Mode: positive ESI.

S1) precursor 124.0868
42.0344,"72" C2H4N+; 56.0512,"12"; 80.0579,"5"; 83.0608,"54" C4H7N2+
95.0599,"12" C5H7N2+; 106.0646,"6"; 107.0608,"22" C6H7N2+; 124.0860,"100" C6H10N3+ (precursor)
Result: Ion formula C6H10N3+; adduct and structure open. It comes off at 43.7 min.

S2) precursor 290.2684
56.0500,"30" C3H6N+; 58.0662,"12"; 74.0611,"21"; 83.0821,"13"
88.0755,"13" C4H10NO+; 159.0767,"11"; 168.1448,"12"; 179.9554,"11"
242.2469,"66" C15H32NO+; 290.2686,"100" C16H36NO3+ (precursor)
Result: Ion formula C16H36NO3+; adduct and structure open. It comes off at 42.8 min.

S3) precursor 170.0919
53.9378,"6"; 95.0605,"17" C5H7N2+ from *Cc1cncn1C; 96.0682,"100"; 96.9365,"19"
97.0769,"20" C5H9N2+ from *Cc1cncn1C; 109.0755,"22" C6H9N2+; 125.0571,"7"; 125.0688,"6"
126.1021,"8" C6H12N3+
Result: [M+H]+, C7H11N3O2, Cn1cncc1CC(N)C(=O)O, 3-methylhistidine [level 2]. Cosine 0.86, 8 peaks. It comes off at 42.5 min.

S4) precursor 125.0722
42.0346,"100" C2H4N+; 44.0151,"19"; 68.0126,"25" C3H2NO+; 69.0280,"9"
69.0452,"21" C3H5N2+; 83.0609,"39" C4H7N2+; 84.0442,"62" C4H6NO+; 97.0774,"23"
107.0584,"7"; 125.0699,"17" C6H9N2O+ (precursor)
Result: Ion formula C6H9N2O+; adduct and structure open. It comes off at 43.5 min.

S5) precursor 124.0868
42.0341,"54" C2H4N+; 59.0611,"3" C2H7N2+; 83.0600,"61" C4H7N2+; 95.0581,"3"
124.0870,"100" C6H10N3+ (precursor)
Result: Ion formula C6H10N3+; adduct and structure open. It comes off at 42.6 min.

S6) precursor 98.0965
42.0347,"18" C2H4N+; 44.0503,"5" C2H6N+; 51.0206,"6"; 57.0564,"6"
67.0550,"8" C5H7+; 70.0653,"100" C4H8N+; 78.0331,"5"; 98.0966,"75" C6H12N+ (precursor)
Result: Ion formula C6H12N+; adduct and structure open. It comes off at 42.7 min.
Candidates, with the chance of each: 1-methylpiperidin-3-ol, CN1CCCC(O)C1 as [M+H-H2O]+ 0.10; 1-methyl-1-azoniabicyclo[3.1.0]hexane, C[N+]12CCCC1C2 as [M]+ 0.05; 1-ethyl-3,4-dihydro-2H-pyrrol-1-ium, CC[N+]1=CCCC1 as [M]+ 0.03; something else 0.82

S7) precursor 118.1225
44.0497,"10" C2H6N+; 45.0338,"14" C2H5O+; 58.0654,"76" C3H8N+; 59.0730,"100"
72.0812,"10" C4H10N+; 118.1216,"4" C6H16NO+ (precursor)
Result: Ion formula C6H16NO+; adduct and structure open. Likely class: Organonitrogen compounds. It comes off at 42.2 min.

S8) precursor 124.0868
42.0346,"87" C2H4N+; 56.0501,"12" C3H6N+; 66.0350,"21"; 80.0524,"6"
81.0693,"8"; 83.0604,"100" C4H7N2+; 96.0812,"7"; 107.0597,"17" C6H7N2+
109.0501,"5"; 124.0868,"92" C6H10N3+ (precursor)
Result: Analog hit: 2,3,5-Trimethylpyrazine | Cc1cnc(C)c(C)n1 | [M+H]+ | delta +0.9952 | +N -CH. So [M+H]+ of C6H9N3. The formula is firmer than the structure. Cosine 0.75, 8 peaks. It comes off at 43.2 min.

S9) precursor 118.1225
44.0500,"21" C2H6N+; 45.0346,"6"; 58.0655,"74" C3H8N+; 59.0734,"100"
72.0809,"16" C4H10N+; 100.1124,"10" C6H14N+; 118.1226,"8" C6H16NO+ (precursor)
Result: Ion formula C6H16NO+; adduct and structure open. Likely class: Organonitrogen compounds. It comes off at 44.0 min.

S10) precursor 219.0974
41.0382,"13" C3H5+; 44.0496,"34" C2H6N+; 56.0507,"12"; 57.0692,"17"
84.0440,"100" C4H6NO+; 90.0549,"22" C3H8NO2+; 128.0692,"18"; 130.0489,"10" C5H8NO3+
156.0643,"22"; 203.1401,"19"
Result: Formula C8H14N2O5, ion [M+H]+. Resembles Gamma-Glutamylalanine (O=C(CCC(N)C(=O)O)NC(C)C(=O)O) but not peak for peak; possibly an isomer. Belongs to Carboxylic acids and derivatives. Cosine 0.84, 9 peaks. It comes off at 42.1 min.

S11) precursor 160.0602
42.0340,"65" C2H4N+; 56.0494,"36" C3H6N+; 60.0433,"16"; 72.0424,"13"
86.0602,"100" C4H8NO+; 89.0369,"5"; 114.0554,"13" C5H8NO2+; 132.0771,"8"
141.9934,"11"; 142.1193,"30"
Result: C6H10NO4+; most likely C6H9NO4 as [M+H]+. No structure assigned. It comes off at 42.4 min.
Candidates for C6H9NO4 [M+H]+, with the chance of each: 2-[bis(2-oxoethyl)amino]acetic acid, O=CCN(CC=O)CC(=O)O 0.16; 2-(2-oxomorpholin-4-yl)acetic acid, O=C(O)CN1CCOC(=O)C1 0.08; something else 0.76

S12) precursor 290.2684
41.0382,"10" C3H5+; 56.0495,"12" C3H6N+; 74.0592,"15" C3H8NO+; 87.0548,"20"
88.0750,"14" C4H10NO+; 97.0253,"10"; 158.0942,"10"; 242.2465,"67" C15H32NO+
272.2570,"20" C16H34NO2+; 290.2676,"100" C16H36NO3+ (precursor)
Result: Ion formula C16H36NO3+; adduct and structure open. It comes off at 43.3 min.

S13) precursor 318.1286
81.0328,"22" C5H5O+; 81.0424,"15"; 110.0705,"24" C5H8N3+; 122.0709,"19" C6H8N3+
156.0759,"41" C6H10N3O2+; 190.0974,"100" C10H12N3O+; 220.1082,"32" C11H14N3O2+; 238.1152,"33"
256.1280,"15" C11H18N3O4+; 270.2784,"24"
Result: C12H20N3O7+; most likely C12H19N3O7 as [M+H]+. No structure assigned. Likely class: Carboxylic acids and derivatives. It comes off at 43.7 min.
Candidates for C12H19N3O7 [M+H]+, with the chance of each: <small>D</small>-Fructose-<small>L</small>-histidine, O=C(O)C(Cc1cnc[nH]1)NCC(=O)C(O)C(O)C(O)CO 0.19; N-(1-Deoxy-1-fructosyl)histidine, O=C(O)C(Cc1c[nH]cn1)NCC1(O)OC(CO)C(O)C1O 0.12; O=C(O)C(Cc1cnc[nH]1)NCC1(O)OCC(O)C(O)C1O 0.05; something else 0.64

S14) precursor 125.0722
42.0342,"100" C2H4N+; 43.0180,"23" C2H3O+; 44.0132,"11" CH2NO+; 56.0502,"31" C3H6N+
67.0534,"20" C5H7+; 77.0391,"24"; 84.0449,"80" C4H6NO+; 96.0704,"13"
109.0760,"22"; 125.0696,"28" C6H9N2O+ (precursor)
Result: Ion formula C6H9N2O+; adduct and structure open. It comes off at 42.7 min.

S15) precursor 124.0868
42.0342,"100" C2H4N+; 59.0594,"5" C2H7N2+; 66.0336,"6" C4H4N+; 81.0582,"5"
83.0600,"39" C4H7N2+; 95.0589,"6"; 96.0678,"10"; 107.0601,"15" C6H7N2+
124.0864,"88" C6H10N3+ (precursor)
Result: Ion formula C6H10N3+; adduct and structure open. It comes off at 42.0 min.

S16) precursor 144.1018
42.0332,"4" C2H4N+; 67.0533,"28" C5H7+; 69.0706,"32" C5H9+; 70.0634,"22"
71.0488,"29" C4H7O+; 95.0517,"26"; 98.0968,"100" C6H12N+; 144.0985,"27"
Result: Ion formula C7H14NO2+; adduct and structure open. Likely class: Carboxylic acids and derivatives. It comes off at 42.9 min.

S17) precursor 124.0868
42.0342,"64" C2H4N+; 66.0337,"8" C4H4N+; 81.0591,"4"; 82.0522,"10"
83.0595,"42" C4H7N2+; 92.0379,"13"; 95.0583,"10"; 107.0599,"16" C6H7N2+
124.0867,"100" C6H10N3+ (precursor)
Result: Ion formula C6H10N3+; adduct and structure open. It comes off at 43.7 min.

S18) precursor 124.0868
42.0342,"71" C2H4N+; 66.0341,"16" C4H4N+; 69.0449,"4" C3H5N2+; 83.0605,"39" C4H7N2+
97.0747,"8"; 107.0591,"3"; 107.0811,"7"; 109.0522,"4"
124.0864,"100" C6H10N3+ (precursor)
Result: Ion formula C6H10N3+; adduct and structure open. It comes off at 43.1 min.

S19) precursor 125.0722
42.0353,"32"; 56.0511,"17"; 66.0347,"16" C4H4N+; 82.0678,"9"
83.0612,"11" C4H7N2+; 84.0447,"100" C4H6NO+; 84.0624,"30"; 96.0688,"46"
97.0752,"24" C5H9N2+; 125.0688,"11"
Result: Ion formula C6H9N2O+; adduct and structure open. It comes off at 42.0 min.

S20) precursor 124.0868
42.0341,"86" C2H4N+; 43.0295,"17"; 67.0540,"11" C5H7+; 68.0558,"7"
83.0600,"65" C4H7N2+; 107.0617,"9"; 124.0869,"100" C6H10N3+ (precursor)
Result: Ion formula C6H10N3+; adduct and structure open. It comes off at 42.6 min.

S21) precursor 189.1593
60.0812,"24" C3H10N+ protonated trimethylamine; 84.0809,"100" C5H10N+; 130.0862,"18" C6H12NO2+
Result: Level 2: Nepsilon,nepsilon,nepsilon-trimethyllysine | C9H20N2O2 | [M+H]+ | C(CCC(N)C(=O)[O-])C[N+](C)(C)C. It comes off at 42.4 min.

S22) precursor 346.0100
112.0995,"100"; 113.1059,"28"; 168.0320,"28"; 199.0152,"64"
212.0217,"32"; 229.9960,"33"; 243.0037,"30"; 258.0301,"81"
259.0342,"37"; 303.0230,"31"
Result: Unassigned. It comes off at 42.2 min.

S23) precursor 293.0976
42.0348,"4"; 60.0442,"9" C2H6NO+; 74.0603,"8" C3H8NO+; 86.0605,"9" C4H8NO+
88.0387,"13" C3H6NO2+; 104.0708,"5" C4H10NO2+; 114.0535,"12"; 132.0651,"100" C5H10NO3+
160.0599,"89" C6H10NO4+ from *CCN(CC(=O)O)CC(=O)O
Result: Level 2: EDTA | C10H16N2O8 | [M+H]+ | O=C(O)CN(CCN(CC(=O)O)CC(=O)O)CC(=O)O. (Organic acids and derivatives > Carboxylic acids and derivatives). It comes off at 42.3 min.

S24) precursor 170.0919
68.0510,"18"; 95.0597,"29" C5H7N2+ from *Cc1cncn1C; 96.0677,"100"; 96.0858,"31"
96.9352,"11"; 97.0752,"17" C5H9N2+ from *Cc1cncn1C; 109.0749,"47" C6H9N2+; 126.1033,"8" C6H12N3+
170.0922,"6" C7H12N3O2+ (precursor)
Result: [M+H]+ of 3-methylhistidine (C7H11N3O2); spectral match. Cn1cncc1CC(N)C(=O)O. Class: Organic acids and derivatives / Carboxylic acids and derivatives. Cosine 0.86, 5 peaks. It comes off at 42.4 min.

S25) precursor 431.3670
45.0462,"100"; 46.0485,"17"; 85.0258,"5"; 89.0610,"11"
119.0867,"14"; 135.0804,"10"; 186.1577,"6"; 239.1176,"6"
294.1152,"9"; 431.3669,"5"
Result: Unknown. It comes off at 42.9 min.

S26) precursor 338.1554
70.0648,"14" C4H8N+; 113.0706,"28" C5H9N2O+; 114.0545,"32" C5H8NO2+; 159.0755,"39" C6H11N2O3+
193.0970,"12" C10H13N2O2+; 237.0854,"100" C11H13N2O4+; 254.1130,"36" C11H16N3O4+; 267.0954,"44"
285.1085,"40" C12H17N2O6+; 303.1167,"22" C12H19N2O7+
Result: C12H24N3O8+; most likely C12H23N3O8 as [M+H]+. No structure assigned. It comes off at 43.1 min.
Candidates for C12H23N3O8 [M+H]+, with the chance of each: NC(=O)NCCCC(NCC(=O)C(O)C(O)C(O)CO)C(=O)O (in silico) 0.12; NC(=O)NCCCC(NCC1(O)OC(CO)C(O)C1O)C(=O)O (in silico) 0.03; something else 0.85

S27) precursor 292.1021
84.0448,"58" C4H6NO+; 85.0284,"32" C4H5O2+; 97.0284,"100" C5H5O2+; 130.0494,"56" C5H8NO3+
142.0497,"27" C6H8NO3+; 143.0565,"30"; 208.0592,"30" C10H10NO4+; 226.0695,"60" C10H12NO5+
246.0970,"54" C10H16NO6+; 274.0914,"35" C11H16NO7+
Result: Ion formula C11H18NO8+; adduct and structure open. Likely class: Carboxylic acids and derivatives. It comes off at 44.3 min.

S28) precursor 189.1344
56.0494,"12" C3H6N+; 60.0555,"36"; 67.0550,"13" C5H7+; 84.0443,"5"
84.0808,"100" C5H10N+; 85.0649,"14" C5H9O+; 126.1005,"8"; 130.0865,"19" C6H12NO2+ from *CCCCC(N)C(=O)O
144.1119,"77"; 189.1330,"7" C7H17N4O2+ (precursor)
Result: Homoarginine, C7H16N4O2, [M+H]+, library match (level 2). SMILES N=C(N)NCCCCC(N)C(=O)O. It comes off at 43.3 min.

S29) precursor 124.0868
42.0344,"91" C2H4N+; 66.0345,"18" C4H4N+; 80.0590,"6"; 83.0605,"82" C4H7N2+
107.0613,"5"; 122.0619,"9"; 124.0865,"100" C6H10N3+ (precursor)
Result: Ion formula C6H10N3+; adduct and structure open. It comes off at 42.0 min.

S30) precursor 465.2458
129.0992,"13"; 130.0864,"9" C6H12NO2+; 147.1132,"23" C6H15N2O2+; 172.0714,"18" C6H10N3O3+
294.1797,"10"; 302.0074,"10"; 319.1395,"19" C15H19N4O4+; 430.2042,"12"
448.2134,"23"; 465.2421,"100" C21H33N6O6+ (precursor)
Result: C21H33N6O6+; most likely C21H32N6O6 as [M+H]+. No structure assigned. Likely class: Polypeptides. It comes off at 43.7 min.
Candidates for C21H32N6O6 [M+H]+, with the chance of each: NCCCCC(NC(=O)C(Cc1ccccc1)NC(=O)CNC(=O)C(N)CC(N)=O)C(=O)O (in silico) 0.21; something else 0.79

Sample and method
Organism: Homo sapiens
Instrument: 6545 Q-TOF LC/MS
Dose: 5 uL injection
Dataset: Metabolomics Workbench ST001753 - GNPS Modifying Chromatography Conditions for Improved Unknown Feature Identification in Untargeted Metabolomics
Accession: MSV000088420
